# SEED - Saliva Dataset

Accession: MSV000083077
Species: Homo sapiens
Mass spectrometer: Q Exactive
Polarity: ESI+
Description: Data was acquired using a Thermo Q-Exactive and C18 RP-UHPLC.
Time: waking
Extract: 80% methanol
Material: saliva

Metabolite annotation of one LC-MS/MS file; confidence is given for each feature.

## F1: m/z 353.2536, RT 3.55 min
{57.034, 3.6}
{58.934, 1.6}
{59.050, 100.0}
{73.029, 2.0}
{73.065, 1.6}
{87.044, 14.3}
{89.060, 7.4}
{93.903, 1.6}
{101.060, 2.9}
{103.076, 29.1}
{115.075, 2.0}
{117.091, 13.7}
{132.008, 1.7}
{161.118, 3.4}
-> Ion C17H37O7+, likely [M+H]+ of C17H36O7; structure open. Class: Organooxygen compounds. Estimated probability 0.97.
Ranked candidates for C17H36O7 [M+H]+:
- CC(O)COC(C)COC(C)COC(C)COC(C)COCCO (in silico) 6%
- CC(CO)OCC(C)OCC(C)OCC(C)OCC(C)OCCO (in silico) 5%
- none of these 89%

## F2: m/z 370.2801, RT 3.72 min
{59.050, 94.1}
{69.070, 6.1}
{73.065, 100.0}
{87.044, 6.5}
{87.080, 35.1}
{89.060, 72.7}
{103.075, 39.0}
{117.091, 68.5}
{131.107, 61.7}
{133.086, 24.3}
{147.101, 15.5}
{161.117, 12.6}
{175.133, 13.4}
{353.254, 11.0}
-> Fragments: 73.065 C4H9O+, 59.050 C3H7O+. Ion C17H40NO7+, likely [M+NH4]+ of C17H36O7; structure open. Class: Organooxygen compounds. Estimated probability 0.99.
Ranked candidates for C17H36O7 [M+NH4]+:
- CCCOCCOCCOCCOCCOCCOCCOCC 13%
- none of these 87%

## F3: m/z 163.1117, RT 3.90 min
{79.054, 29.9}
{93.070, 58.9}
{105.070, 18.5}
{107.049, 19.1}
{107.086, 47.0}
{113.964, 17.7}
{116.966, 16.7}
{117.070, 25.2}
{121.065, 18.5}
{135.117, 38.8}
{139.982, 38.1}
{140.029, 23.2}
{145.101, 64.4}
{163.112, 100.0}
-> The ion is C11H15O+. Estimated probability 1.00.

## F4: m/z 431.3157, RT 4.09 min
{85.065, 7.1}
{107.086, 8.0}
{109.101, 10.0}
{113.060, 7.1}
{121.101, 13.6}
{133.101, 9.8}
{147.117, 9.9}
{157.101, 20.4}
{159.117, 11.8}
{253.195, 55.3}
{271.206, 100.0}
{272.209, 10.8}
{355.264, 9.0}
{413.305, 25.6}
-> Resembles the [M+H]+ spectrum of diosgenin (CC1CCC2(OC1)OC1CC3C4CC=C5CC(O)CCC5(C)C4CCC3(C)C1C2C, m/z 415.3207); the precursor differs by +O. That gives C27H42O4 ([M+H]+). Reads as an extra oxygen (hydroxylated or oxidized form). The scaffold is a hypothesis.

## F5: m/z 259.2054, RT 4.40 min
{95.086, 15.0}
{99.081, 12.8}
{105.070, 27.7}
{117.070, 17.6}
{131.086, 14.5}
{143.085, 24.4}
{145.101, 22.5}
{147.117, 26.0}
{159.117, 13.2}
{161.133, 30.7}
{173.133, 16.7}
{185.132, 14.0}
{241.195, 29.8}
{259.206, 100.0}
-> The ion is C18H27O+. Class: Fatty Acyls. Estimated probability 1.00.

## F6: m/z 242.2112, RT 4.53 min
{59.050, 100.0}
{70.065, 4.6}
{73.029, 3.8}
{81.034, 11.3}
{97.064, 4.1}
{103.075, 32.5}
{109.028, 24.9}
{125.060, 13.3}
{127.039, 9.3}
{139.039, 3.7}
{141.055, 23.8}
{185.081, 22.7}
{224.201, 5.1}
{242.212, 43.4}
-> The ion is C14H28NO2+. Estimated probability 0.97.

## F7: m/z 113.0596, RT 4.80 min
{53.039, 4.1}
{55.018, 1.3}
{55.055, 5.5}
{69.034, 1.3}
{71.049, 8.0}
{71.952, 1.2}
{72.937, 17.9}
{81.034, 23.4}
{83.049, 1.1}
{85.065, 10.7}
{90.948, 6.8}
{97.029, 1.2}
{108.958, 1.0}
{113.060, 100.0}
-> Assigned ions: 85.065 C5H9O+, 81.034 C5H5O+, 71.049 C4H7O+. Ion C6H9O2+, likely [M+H]+ of C6H8O2; structure open. Estimated probability 0.97.
Ranked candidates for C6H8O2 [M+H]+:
- 2-(Methoxymethyl)furan, COCc1ccco1 8%
- 4-methoxy-4H-pyran, COC1C=COC=C1 4%
- 3-methoxy-2-methylfuran, COc1ccoc1C 3%
- none of these 85%

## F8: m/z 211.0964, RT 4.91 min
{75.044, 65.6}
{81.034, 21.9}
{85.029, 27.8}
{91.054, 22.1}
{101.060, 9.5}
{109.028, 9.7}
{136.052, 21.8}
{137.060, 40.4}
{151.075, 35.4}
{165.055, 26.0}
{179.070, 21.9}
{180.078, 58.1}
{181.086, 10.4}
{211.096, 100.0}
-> The ion is C11H15O4+. Estimated probability 1.00.

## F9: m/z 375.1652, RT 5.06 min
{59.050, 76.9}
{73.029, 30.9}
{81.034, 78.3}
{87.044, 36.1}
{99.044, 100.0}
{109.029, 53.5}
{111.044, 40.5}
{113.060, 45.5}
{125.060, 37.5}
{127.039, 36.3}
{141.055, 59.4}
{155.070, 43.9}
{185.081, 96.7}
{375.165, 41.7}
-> Main product ions: 185.081 C9H13O4+, 99.044 C5H7O2+, 81.034 C5H5O+, 59.050 C3H7O+. Tentative composition C17H27O9+. Estimated probability 0.90.

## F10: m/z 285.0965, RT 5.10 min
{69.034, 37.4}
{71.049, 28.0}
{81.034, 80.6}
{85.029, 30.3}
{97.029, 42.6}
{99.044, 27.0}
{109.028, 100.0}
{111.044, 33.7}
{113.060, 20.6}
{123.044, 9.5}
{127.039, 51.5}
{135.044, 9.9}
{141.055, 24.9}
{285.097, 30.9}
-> Level 3: related to the [M+H-H2O]+ ion of 4,6-O-Benzylidene-D-glucopyranose, OC1OC2COC(c3ccccc3)OC2C(O)C1O, with +H2O2 (+34.0055 Da). That gives C13H17O7+. The formula is firmer than the structure.

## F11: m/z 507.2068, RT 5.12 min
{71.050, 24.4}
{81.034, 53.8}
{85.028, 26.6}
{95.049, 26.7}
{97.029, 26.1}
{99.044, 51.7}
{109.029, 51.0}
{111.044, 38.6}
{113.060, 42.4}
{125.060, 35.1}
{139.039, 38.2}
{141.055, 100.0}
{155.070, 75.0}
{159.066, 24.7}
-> The ion is C22H35O13+. Estimated probability 0.94.

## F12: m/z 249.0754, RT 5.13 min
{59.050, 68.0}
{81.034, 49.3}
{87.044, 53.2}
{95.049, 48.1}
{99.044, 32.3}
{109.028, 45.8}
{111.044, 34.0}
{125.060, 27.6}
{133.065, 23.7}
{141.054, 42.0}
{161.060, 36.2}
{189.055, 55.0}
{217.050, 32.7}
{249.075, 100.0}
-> The ion is C13H13O5+. Estimated probability 0.93.

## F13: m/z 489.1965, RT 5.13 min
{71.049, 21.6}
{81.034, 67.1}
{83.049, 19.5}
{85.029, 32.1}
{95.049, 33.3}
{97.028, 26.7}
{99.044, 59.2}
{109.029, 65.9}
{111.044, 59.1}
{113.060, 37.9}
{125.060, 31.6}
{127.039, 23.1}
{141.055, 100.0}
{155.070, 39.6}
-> Tentative composition C22H33O12+. Estimated probability 0.81.

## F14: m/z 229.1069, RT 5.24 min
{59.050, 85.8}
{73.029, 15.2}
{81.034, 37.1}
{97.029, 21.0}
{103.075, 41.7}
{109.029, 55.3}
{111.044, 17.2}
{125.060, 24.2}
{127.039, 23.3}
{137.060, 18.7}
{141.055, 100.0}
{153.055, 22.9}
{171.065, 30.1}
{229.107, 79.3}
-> The ion is C11H17O5+. Estimated probability 0.96.

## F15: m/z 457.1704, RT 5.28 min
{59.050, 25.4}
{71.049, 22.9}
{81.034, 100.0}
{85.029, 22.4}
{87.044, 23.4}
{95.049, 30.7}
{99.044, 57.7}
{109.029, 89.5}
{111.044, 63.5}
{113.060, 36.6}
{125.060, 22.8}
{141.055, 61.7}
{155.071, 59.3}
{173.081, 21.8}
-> Tentative composition C21H29O11+. Estimated probability 0.76.

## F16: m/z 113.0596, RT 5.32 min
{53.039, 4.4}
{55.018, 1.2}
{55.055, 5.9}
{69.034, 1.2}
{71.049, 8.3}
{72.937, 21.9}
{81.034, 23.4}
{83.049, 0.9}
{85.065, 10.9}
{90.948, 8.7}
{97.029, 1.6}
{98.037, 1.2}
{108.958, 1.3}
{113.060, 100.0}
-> Assigned ions: 85.065 C5H9O+, 81.034 C5H5O+. Ion C6H9O2+, likely [M+H]+ of C6H8O2; structure open. Estimated probability 0.97.
Ranked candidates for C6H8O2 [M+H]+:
- 2-(Methoxymethyl)furan, COCc1ccco1 8%
- 4-methoxy-4H-pyran, COC1C=COC=C1 4%
- 3-methoxy-2-methylfuran, COc1ccoc1C 3%
- none of these 85%

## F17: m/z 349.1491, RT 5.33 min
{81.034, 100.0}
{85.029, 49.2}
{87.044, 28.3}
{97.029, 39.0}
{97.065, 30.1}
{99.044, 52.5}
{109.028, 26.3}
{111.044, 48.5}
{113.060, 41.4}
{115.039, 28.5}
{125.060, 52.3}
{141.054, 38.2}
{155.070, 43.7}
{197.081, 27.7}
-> Main product ions: 125.060 C7H9O2+, 99.044 C5H7O2+, 81.034 C5H5O+. The ion is C15H25O9+. Estimated probability 1.00.

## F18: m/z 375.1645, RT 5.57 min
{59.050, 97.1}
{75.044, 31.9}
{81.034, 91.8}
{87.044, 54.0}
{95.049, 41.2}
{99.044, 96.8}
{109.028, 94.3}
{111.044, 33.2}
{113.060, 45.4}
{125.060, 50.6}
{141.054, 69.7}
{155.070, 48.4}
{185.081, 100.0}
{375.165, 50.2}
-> Tentative composition C17H27O9+. Estimated probability 0.90.

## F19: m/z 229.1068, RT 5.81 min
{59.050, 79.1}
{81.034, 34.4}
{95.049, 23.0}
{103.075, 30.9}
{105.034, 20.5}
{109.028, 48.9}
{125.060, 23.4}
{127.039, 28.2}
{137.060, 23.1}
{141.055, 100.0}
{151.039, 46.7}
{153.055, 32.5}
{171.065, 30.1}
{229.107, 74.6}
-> The ion is C11H17O5+. Estimated probability 0.96.

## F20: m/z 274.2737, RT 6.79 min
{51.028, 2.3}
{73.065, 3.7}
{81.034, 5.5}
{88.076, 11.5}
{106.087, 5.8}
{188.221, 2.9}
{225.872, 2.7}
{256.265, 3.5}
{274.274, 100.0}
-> The ion is C16H36NO2+. Class: Fatty Acyls. Estimated probability 1.00.

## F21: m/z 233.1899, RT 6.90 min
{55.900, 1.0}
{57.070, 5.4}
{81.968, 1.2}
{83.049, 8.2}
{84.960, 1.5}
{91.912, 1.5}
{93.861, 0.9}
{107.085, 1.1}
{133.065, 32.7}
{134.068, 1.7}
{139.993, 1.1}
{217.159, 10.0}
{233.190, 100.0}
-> Assigned ions: 217.159 C15H21O+, 133.065 C9H9O+, 83.049 C5H7O+, 57.070 C4H9+. Ion C16H25O+, likely [M+H]+ of C16H24O; structure open. Estimated probability 0.92.
Ranked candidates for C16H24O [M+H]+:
- p-Octylacetophenone, CCCCCCCCc1ccc(C(C)=O)cc1 48%
- none of these 52%
